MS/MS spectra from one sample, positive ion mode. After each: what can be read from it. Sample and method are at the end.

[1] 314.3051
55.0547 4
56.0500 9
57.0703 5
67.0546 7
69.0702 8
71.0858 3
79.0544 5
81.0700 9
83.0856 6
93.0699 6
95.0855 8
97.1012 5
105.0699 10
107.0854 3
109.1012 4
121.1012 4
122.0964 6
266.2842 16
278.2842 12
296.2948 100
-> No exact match. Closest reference: SPB 17:1;O2 ([M+H]+ 286.2741), shifted by +28.0313 (+C2H4). So [M+H]+ of C19H39NO2. Probably C2H4 more (chain two carbons longer, or two methyls); the site is not known. The scaffold is a hypothesis. Eluted at 6.3 min.
Annotated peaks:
- m/z 296.2948 C19H38NO+ (loss of H2O)
- m/z 278.2842 C19H36N+ (loss of 2 H2O)
- m/z 266.2842 C18H36N+ (loss of CH4O2)
- m/z 121.1012 C9H13+
- m/z 109.1012 C8H13+
- m/z 107.0854 C8H11+
- m/z 97.1012 C7H13+
- m/z 95.0855 C7H11+
- m/z 93.0699 C7H9+
- m/z 83.0856 C6H11+
- m/z 81.0700 C6H9+
- m/z 79.0544 C6H7+
- m/z 71.0858 C5H11+
- m/z 69.0702 C5H9+
- m/z 67.0546 C5H7+
- m/z 57.0703 C4H9+
- m/z 56.0500 C3H6N+
- m/z 55.0547 C4H7+

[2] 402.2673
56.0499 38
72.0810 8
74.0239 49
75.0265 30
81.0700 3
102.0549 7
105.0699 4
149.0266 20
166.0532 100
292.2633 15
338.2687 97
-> C21H40NO4S+; most likely C21H39NO4S as [M+H]+. No structure assigned. Likely class: Carboxylic acids and derivatives. Estimated probability 0.96. Eluted at 6.2 min.
Annotated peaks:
- m/z 338.2687 C20H36NO3+ (loss of CH4OS)
- m/z 292.2633 C19H34NO+
- m/z 166.0532 C5H12NO3S+
- m/z 149.0266 C5H9O3S+
- m/z 102.0549 C4H8NO2+
- m/z 75.0265 C3H7S+
- m/z 74.0239 C2H4NO2+
- m/z 72.0810 C4H10N+
- m/z 56.0499 C3H6N+

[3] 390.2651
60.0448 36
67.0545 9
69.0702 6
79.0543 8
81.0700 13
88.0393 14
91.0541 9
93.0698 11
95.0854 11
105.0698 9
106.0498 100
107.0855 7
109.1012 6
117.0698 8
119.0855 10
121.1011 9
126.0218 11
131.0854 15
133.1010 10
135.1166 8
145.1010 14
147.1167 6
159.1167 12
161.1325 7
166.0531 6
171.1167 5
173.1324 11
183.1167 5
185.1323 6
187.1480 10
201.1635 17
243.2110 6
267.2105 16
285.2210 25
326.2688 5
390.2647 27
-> C23H36NO4+; most likely C23H35NO4 as [M+H]+. No structure assigned. Likely class: Carboxylic acids and derivatives. Estimated probability 0.94. Eluted at 6.4 min.
Annotated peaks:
- m/z 390.2647 precursor
- m/z 285.2210 C20H29O+
- m/z 267.2105 C20H27+
- m/z 243.2110 C18H27+
- m/z 201.1635 C15H21+
- m/z 187.1480 C14H19+
- m/z 185.1323 C14H17+
- m/z 183.1167 C14H15+
- m/z 173.1324 C13H17+
- m/z 171.1167 C13H15+
- m/z 161.1325 C12H17+
- m/z 159.1167 C12H15+
- m/z 147.1167 C11H15+
- m/z 145.1010 C11H13+
- m/z 135.1166 C10H15+
- m/z 133.1010 C10H13+
- m/z 131.0854 C10H11+
- m/z 121.1011 C9H13+
- m/z 119.0855 C9H11+
- m/z 117.0698 C9H9+
- m/z 109.1012 C8H13+
- m/z 107.0855 C8H11+
- m/z 106.0498 C3H8NO3+
- m/z 105.0698 C8H9+
- m/z 95.0854 C7H11+
- m/z 93.0698 C7H9+
- m/z 91.0541 C7H7+
- m/z 88.0393 C3H6NO2+
- m/z 81.0700 C6H9+
- m/z 79.0543 C6H7+
- m/z 69.0702 C5H9+
- m/z 67.0545 C5H7+
- m/z 60.0448 C2H6NO+

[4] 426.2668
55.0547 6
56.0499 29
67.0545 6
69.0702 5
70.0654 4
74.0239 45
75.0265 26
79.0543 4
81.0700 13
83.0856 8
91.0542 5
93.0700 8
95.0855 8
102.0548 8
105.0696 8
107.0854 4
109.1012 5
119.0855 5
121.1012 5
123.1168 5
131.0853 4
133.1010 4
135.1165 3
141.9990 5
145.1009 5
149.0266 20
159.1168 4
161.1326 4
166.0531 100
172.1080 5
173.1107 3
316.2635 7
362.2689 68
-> C23H40NO4S+; most likely C23H39NO4S as [M+H]+. No structure assigned. Likely class: Carboxylic acids and derivatives. Estimated probability 0.96. Eluted at 6.2 min.
Annotated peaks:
- m/z 362.2689 C22H36NO3+ (loss of CH4OS)
- m/z 316.2635 C21H34NO+
- m/z 166.0531 C5H12NO3S+
- m/z 149.0266 C5H9O3S+
- m/z 145.1009 C11H13+
- m/z 133.1010 C10H13+
- m/z 123.1168 C9H15+
- m/z 121.1012 C9H13+
- m/z 119.0855 C9H11+
- m/z 109.1012 C8H13+
- m/z 105.0696 C8H9+
- m/z 102.0548 C4H8NO2+
- m/z 95.0855 C7H11+
- m/z 93.0700 C7H9+
- m/z 91.0542 C7H7+
- m/z 83.0856 C6H11+
- m/z 81.0700 C6H9+
- m/z 79.0543 C6H7+
- m/z 75.0265 C3H7S+
- m/z 74.0239 C2H4NO2+
- m/z 70.0654 C4H8N+
- m/z 69.0702 C5H9+
- m/z 67.0545 C5H7+
- m/z 56.0499 C3H6N+
- m/z 55.0547 C4H7+

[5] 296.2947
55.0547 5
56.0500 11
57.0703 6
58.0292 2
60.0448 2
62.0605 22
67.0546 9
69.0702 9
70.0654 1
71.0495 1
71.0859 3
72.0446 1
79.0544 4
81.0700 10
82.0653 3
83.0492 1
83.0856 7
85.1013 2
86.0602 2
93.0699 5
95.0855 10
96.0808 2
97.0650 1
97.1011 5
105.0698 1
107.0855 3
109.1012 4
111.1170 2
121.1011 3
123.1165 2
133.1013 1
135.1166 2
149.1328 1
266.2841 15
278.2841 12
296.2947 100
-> The ion is C19H38NO+. Estimated probability 1.00. Eluted at 6.3 min.
Annotated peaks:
- m/z 296.2947 precursor
- m/z 278.2841 C19H36N+ (loss of H2O)
- m/z 266.2841 C18H36N+ (loss of CH2O)
- m/z 149.1328 C11H17+
- m/z 135.1166 C10H15+
- m/z 133.1013 C10H13+
- m/z 123.1165 C9H15+
- m/z 121.1011 C9H13+
- m/z 111.1170 C8H15+
- m/z 109.1012 C8H13+
- m/z 107.0855 C8H11+
- m/z 105.0698 C8H9+
- m/z 97.1011 C7H13+
- m/z 97.0650 C6H9O+
- m/z 96.0808 C6H10N+
- m/z 95.0855 C7H11+
- m/z 93.0699 C7H9+
- m/z 86.0602 C4H8NO+
- m/z 85.1013 C6H13+
- m/z 83.0856 C6H11+
- m/z 83.0492 C5H7O+
- m/z 82.0653 C5H8N+
- m/z 81.0700 C6H9+
- m/z 79.0544 C6H7+
- m/z 72.0446 C3H6NO+
- m/z 71.0859 C5H11+
- m/z 71.0495 C4H7O+
- m/z 70.0654 C4H8N+
- m/z 69.0702 C5H9+
- m/z 67.0546 C5H7+
- m/z 62.0605 C2H8NO+
- m/z 60.0448 C2H6NO+
- m/z 58.0292 C2H4NO+
- m/z 57.0703 C4H9+
- m/z 56.0500 C3H6N+
- m/z 55.0547 C4H7+

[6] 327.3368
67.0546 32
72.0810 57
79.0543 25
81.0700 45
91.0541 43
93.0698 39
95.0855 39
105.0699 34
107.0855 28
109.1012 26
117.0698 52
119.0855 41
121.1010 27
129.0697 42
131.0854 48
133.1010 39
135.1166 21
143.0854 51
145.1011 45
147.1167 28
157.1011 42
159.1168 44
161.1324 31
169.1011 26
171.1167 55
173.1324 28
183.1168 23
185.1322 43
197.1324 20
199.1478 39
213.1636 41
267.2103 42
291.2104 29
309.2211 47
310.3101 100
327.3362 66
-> Level 3: related to the [M+H]+ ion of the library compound, CCCCCCCCCCCCCC(=O)NCCCCN, with +C2H4 (+28.0313 Da). Ion C20H43N2O+, neutral C20H42N2O. Probably C2H4 more (chain two carbons longer, or two methyls); the site is not known. The scaffold is a hypothesis. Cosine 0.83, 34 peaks. Eluted at 6.3 min.
Annotated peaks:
- m/z 327.3362 precursor
- m/z 310.3101 C20H40NO+ (loss of NH3)
- m/z 161.1324 C12H17+
- m/z 147.1167 C11H15+
- m/z 135.1166 C10H15+
- m/z 133.1010 C10H13+
- m/z 121.1010 C9H13+
- m/z 119.0855 C9H11+
- m/z 109.1012 C8H13+
- m/z 107.0855 C8H11+
- m/z 105.0699 C8H9+
- m/z 95.0855 C7H11+
- m/z 93.0698 C7H9+
- m/z 91.0541 C7H7+
- m/z 81.0700 C6H9+
- m/z 79.0543 C6H7+
- m/z 72.0810 C4H10N+
- m/z 67.0546 C5H7+

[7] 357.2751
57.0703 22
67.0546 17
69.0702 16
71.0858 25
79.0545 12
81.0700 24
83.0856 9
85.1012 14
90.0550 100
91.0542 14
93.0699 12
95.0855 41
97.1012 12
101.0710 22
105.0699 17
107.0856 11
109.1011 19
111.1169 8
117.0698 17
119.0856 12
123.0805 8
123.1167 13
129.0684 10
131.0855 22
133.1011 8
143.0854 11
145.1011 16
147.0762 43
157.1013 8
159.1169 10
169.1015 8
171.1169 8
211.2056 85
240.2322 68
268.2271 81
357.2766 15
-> C19H37N2O4+; most likely C19H36N2O4 as [M+H]+. No structure assigned. Likely class: Carboxylic acids and derivatives. Estimated probability 0.96. Eluted at 6.4 min.
Annotated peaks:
- m/z 357.2766 precursor
- m/z 268.2271 C16H30NO2+ (loss of C3H7NO2)
- m/z 240.2322 C15H30NO+
- m/z 211.2056 C14H27O+
- m/z 171.1169 C13H15+
- m/z 169.1015 C13H13+
- m/z 159.1169 C12H15+
- m/z 157.1013 C12H13+
- m/z 147.0762 C5H11N2O3+
- m/z 145.1011 C11H13+
- m/z 143.0854 C11H11+
- m/z 133.1011 C10H13+
- m/z 131.0855 C10H11+
- m/z 123.1167 C9H15+
- m/z 123.0805 C8H11O+
- m/z 119.0856 C9H11+
- m/z 117.0698 C9H9+
- m/z 111.1169 C8H15+
- m/z 109.1011 C8H13+
- m/z 107.0856 C8H11+
- m/z 105.0699 C8H9+
- m/z 101.0710 C4H9N2O+
- m/z 97.1012 C7H13+
- m/z 95.0855 C7H11+
- m/z 93.0699 C7H9+
- m/z 91.0542 C7H7+
- m/z 90.0550 C3H8NO2+
- m/z 85.1012 C6H13+
- m/z 83.0856 C6H11+
- m/z 81.0700 C6H9+
- m/z 79.0545 C6H7+
- m/z 71.0858 C5H11+
- m/z 69.0702 C5H9+
- m/z 67.0546 C5H7+
- m/z 57.0703 C4H9+
Possible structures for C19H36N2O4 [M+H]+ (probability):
- CCCCCCCCCCCCCC(=O)NCC(=O)NC(C)C(=O)O (in silico) (13%)
- CCCCCCCCCCCCCC(=O)NC(C)C(=O)NCC(=O)O (in silico) (9%)
- other (78%)

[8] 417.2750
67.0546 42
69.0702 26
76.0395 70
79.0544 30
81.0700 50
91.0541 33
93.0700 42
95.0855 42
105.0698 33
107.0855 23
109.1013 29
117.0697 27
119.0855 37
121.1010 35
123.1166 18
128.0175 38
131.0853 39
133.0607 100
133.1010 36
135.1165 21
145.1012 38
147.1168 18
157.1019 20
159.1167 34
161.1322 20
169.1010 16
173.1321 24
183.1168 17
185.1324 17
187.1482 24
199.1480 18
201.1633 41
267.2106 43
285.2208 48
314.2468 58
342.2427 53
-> Tentative: FA 20:5 amide of asparagine (C24H36N2O4, [M+H]+). (N-acyl amide). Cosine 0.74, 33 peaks. Eluted at 6.4 min.
Annotated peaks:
- m/z 285.2208 C20H29O+
- m/z 267.2106 C20H27+
- m/z 201.1633 C15H21+
- m/z 199.1480 C15H19+
- m/z 187.1482 C14H19+
- m/z 185.1324 C14H17+
- m/z 183.1168 C14H15+
- m/z 173.1321 C13H17+
- m/z 169.1010 C13H13+
- m/z 161.1322 C12H17+
- m/z 159.1167 C12H15+
- m/z 157.1019 C12H13+
- m/z 147.1168 C11H15+
- m/z 145.1012 C11H13+
- m/z 135.1165 C10H15+
- m/z 133.1010 C10H13+
- m/z 133.0607 C4H9N2O3+
- m/z 131.0853 C10H11+
- m/z 121.1010 C9H13+
- m/z 119.0855 C9H11+
- m/z 117.0697 C9H9+
- m/z 109.1013 C8H13+
- m/z 107.0855 C8H11+
- m/z 105.0698 C8H9+
- m/z 95.0855 C7H11+
- m/z 93.0700 C7H9+
- m/z 91.0541 C7H7+
- m/z 81.0700 C6H9+
- m/z 79.0544 C6H7+

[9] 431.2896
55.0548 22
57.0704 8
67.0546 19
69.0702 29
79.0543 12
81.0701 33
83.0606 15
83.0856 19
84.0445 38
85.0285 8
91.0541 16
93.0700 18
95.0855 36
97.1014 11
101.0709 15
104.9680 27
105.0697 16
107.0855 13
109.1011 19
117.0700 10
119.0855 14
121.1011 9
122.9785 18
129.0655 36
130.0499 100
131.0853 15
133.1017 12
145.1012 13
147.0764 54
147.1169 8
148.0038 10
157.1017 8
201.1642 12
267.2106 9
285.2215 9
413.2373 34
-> C25H39N2O4+; most likely C25H38N2O4 as [M+H]+. No structure assigned. Likely class: Carboxylic acids and derivatives. Estimated probability 0.94. Eluted at 6.2 min.
Annotated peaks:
- m/z 285.2215 C20H29O+
- m/z 267.2106 C20H27+
- m/z 201.1642 C15H21+
- m/z 157.1017 C12H13+
- m/z 147.1169 C11H15+
- m/z 147.0764 C5H11N2O3+
- m/z 145.1012 C11H13+
- m/z 133.1017 C10H13+
- m/z 131.0853 C10H11+
- m/z 130.0499 C5H8NO3+
- m/z 129.0655 C5H9N2O2+
- m/z 121.1011 C9H13+
- m/z 119.0855 C9H11+
- m/z 117.0700 C9H9+
- m/z 109.1011 C8H13+
- m/z 107.0855 C8H11+
- m/z 105.0697 C8H9+
- m/z 101.0709 C4H9N2O+
- m/z 97.1014 C7H13+
- m/z 95.0855 C7H11+
- m/z 93.0700 C7H9+
- m/z 91.0541 C7H7+
- m/z 85.0285 C4H5O2+
- m/z 84.0445 C4H6NO+
- m/z 83.0856 C6H11+
- m/z 83.0606 C4H7N2+
- m/z 81.0701 C6H9+
- m/z 79.0543 C6H7+
- m/z 69.0702 C5H9+
- m/z 67.0546 C5H7+
- m/z 57.0704 C4H9+
- m/z 55.0548 C4H7+

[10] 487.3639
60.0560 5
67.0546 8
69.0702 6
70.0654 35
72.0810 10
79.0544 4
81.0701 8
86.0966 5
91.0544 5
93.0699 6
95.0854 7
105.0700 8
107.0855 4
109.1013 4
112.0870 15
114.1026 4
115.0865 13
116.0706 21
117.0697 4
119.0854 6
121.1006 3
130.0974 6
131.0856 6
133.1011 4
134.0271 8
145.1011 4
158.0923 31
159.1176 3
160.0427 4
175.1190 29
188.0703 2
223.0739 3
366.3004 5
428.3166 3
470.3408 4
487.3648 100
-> C28H47N4O3+; most likely C28H46N4O3 as [M+H]+. No structure assigned. Likely class: Carboxylic acids and derivatives. Estimated probability 0.92. Eluted at 6.2 min.
Annotated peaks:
- m/z 487.3648 precursor
- m/z 428.3166 C27H42NO3+ (loss of CH5N3)
- m/z 366.3004 C22H40NO3+
- m/z 188.0703 C11H10NO2+
- m/z 175.1190 C6H15N4O2+
- m/z 159.1176 C12H15+
- m/z 158.0923 C6H12N3O2+
- m/z 145.1011 C11H13+
- m/z 133.1011 C10H13+
- m/z 131.0856 C10H11+
- m/z 130.0974 C5H12N3O+
- m/z 121.1006 C9H13+
- m/z 119.0854 C9H11+
- m/z 117.0697 C9H9+
- m/z 116.0706 C5H10NO2+
- m/z 115.0865 C5H11N2O+
- m/z 114.1026 C5H12N3+
- m/z 112.0870 C5H10N3+
- m/z 109.1013 C8H13+
- m/z 107.0855 C8H11+
- m/z 105.0700 C8H9+
- m/z 95.0854 C7H11+
- m/z 93.0699 C7H9+
- m/z 91.0544 C7H7+
- m/z 86.0966 C5H12N+
- m/z 81.0701 C6H9+
- m/z 79.0544 C6H7+
- m/z 72.0810 C4H10N+
- m/z 70.0654 C4H8N+
- m/z 69.0702 C5H9+
- m/z 67.0546 C5H7+

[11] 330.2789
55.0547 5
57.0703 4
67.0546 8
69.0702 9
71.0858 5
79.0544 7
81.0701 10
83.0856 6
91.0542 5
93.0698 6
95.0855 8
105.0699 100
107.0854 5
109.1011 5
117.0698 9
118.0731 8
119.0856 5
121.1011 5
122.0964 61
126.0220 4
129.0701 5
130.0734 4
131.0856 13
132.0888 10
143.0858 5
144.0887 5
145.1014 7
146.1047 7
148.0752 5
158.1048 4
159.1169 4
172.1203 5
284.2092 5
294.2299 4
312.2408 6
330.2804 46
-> The ion is C22H36NO+. Estimated probability 1.00. Eluted at 6.4 min.
Annotated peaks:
- m/z 330.2804 precursor
- m/z 159.1169 C12H15+
- m/z 148.0752 C9H10NO+
- m/z 145.1014 C11H13+
- m/z 143.0858 C11H11+
- m/z 131.0856 C10H11+
- m/z 129.0701 C10H9+
- m/z 122.0964 C8H12N+
- m/z 121.1011 C9H13+
- m/z 119.0856 C9H11+
- m/z 117.0698 C9H9+
- m/z 109.1011 C8H13+
- m/z 107.0854 C8H11+
- m/z 105.0699 C8H9+
- m/z 95.0855 C7H11+
- m/z 93.0698 C7H9+
- m/z 91.0542 C7H7+
- m/z 83.0856 C6H11+
- m/z 81.0701 C6H9+
- m/z 79.0544 C6H7+
- m/z 71.0858 C5H11+
- m/z 69.0702 C5H9+
- m/z 67.0546 C5H7+
- m/z 57.0703 C4H9+
- m/z 55.0547 C4H7+

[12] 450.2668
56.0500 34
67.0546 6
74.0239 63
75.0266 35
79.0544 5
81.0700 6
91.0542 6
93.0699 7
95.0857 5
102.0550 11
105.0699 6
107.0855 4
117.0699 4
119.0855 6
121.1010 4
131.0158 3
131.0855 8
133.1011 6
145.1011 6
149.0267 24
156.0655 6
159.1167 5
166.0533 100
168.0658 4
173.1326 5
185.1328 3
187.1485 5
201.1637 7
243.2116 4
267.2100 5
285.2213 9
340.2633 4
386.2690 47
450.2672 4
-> C25H40NO4S+; most likely C25H39NO4S as [M+H]+. No structure assigned. Likely class: Carboxylic acids and derivatives. Estimated probability 0.91. Eluted at 6.2 min.
Annotated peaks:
- m/z 450.2672 precursor
- m/z 386.2690 C24H36NO3+ (loss of CH4OS)
- m/z 340.2633 C23H34NO+
- m/z 285.2213 C20H29O+
- m/z 267.2100 C20H27+
- m/z 201.1637 C15H21+
- m/z 187.1485 C14H19+
- m/z 173.1326 C13H17+
- m/z 166.0533 C5H12NO3S+
- m/z 159.1167 C12H15+
- m/z 156.0655 C7H10NO3+
- m/z 149.0267 C5H9O3S+
- m/z 145.1011 C11H13+
- m/z 133.1011 C10H13+
- m/z 131.0855 C10H11+
- m/z 119.0855 C9H11+
- m/z 117.0699 C9H9+
- m/z 107.0855 C8H11+
- m/z 105.0699 C8H9+
- m/z 102.0550 C4H8NO2+
- m/z 95.0857 C7H11+
- m/z 93.0699 C7H9+
- m/z 91.0542 C7H7+
- m/z 81.0700 C6H9+
- m/z 79.0544 C6H7+
- m/z 75.0266 C3H7S+
- m/z 74.0239 C2H4NO2+
- m/z 67.0546 C5H7+
- m/z 56.0500 C3H6N+

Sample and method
Source given for the study: environmental samples
Acquired on: Q Exactive
Preparation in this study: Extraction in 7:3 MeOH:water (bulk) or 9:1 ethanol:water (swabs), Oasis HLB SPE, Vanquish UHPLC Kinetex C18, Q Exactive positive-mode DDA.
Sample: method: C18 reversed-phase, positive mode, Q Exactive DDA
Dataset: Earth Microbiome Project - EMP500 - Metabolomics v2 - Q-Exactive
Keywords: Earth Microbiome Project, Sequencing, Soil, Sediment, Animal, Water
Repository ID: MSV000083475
